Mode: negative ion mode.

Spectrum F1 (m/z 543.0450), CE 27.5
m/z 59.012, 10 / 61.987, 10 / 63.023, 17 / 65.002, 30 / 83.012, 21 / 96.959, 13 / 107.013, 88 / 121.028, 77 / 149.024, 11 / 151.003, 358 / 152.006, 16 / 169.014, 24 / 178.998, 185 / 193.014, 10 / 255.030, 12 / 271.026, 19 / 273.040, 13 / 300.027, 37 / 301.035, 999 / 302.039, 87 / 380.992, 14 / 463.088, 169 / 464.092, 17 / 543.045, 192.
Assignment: Likely formula C21H20O15S ([M-H]-, ion C21H19O15S-). Class: Flavonoids. Estimated probability 0.99.
Assigned peaks: 543.045: precursor; 463.088: C21H19O12-; 301.035: C15H9O7-

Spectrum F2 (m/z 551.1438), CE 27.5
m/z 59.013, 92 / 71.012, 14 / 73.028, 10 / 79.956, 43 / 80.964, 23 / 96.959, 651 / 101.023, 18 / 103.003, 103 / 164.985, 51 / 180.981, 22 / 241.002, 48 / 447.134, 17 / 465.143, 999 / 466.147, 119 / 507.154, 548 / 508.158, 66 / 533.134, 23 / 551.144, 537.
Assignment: Likely formula C22H32O14S ([M-H]-, ion C22H31O14S-). Estimated probability 0.98.
Assigned peaks: 551.144: precursor; 507.154: C21H31O12S-; 465.143: C19H29O11S-; 241.002: C6H9O8S-

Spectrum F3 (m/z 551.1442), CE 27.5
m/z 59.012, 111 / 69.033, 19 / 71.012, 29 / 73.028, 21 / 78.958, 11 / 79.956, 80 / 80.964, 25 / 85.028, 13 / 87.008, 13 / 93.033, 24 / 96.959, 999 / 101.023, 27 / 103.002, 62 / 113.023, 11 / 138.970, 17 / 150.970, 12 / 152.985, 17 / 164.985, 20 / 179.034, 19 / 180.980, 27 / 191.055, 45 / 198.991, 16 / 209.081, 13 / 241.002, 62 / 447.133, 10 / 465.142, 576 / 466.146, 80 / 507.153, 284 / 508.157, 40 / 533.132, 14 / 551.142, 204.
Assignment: Formula C25H25FN8O2S2 ([M-H]-), rings plus double bonds: 17. No structure assigned.
Assigned peaks: 551.142: precursor; 241.002: C8H6FN4S2-; 191.055: C8H12FO2S-; 103.002: C4H4FS-; 96.959: CH2FS2-

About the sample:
Organism listed for the study: Oenanthe javanica
Instrument: Q Exactive
Project: Reference metabolome of Oenanthe javanica, several tissues, redundant spectra removed
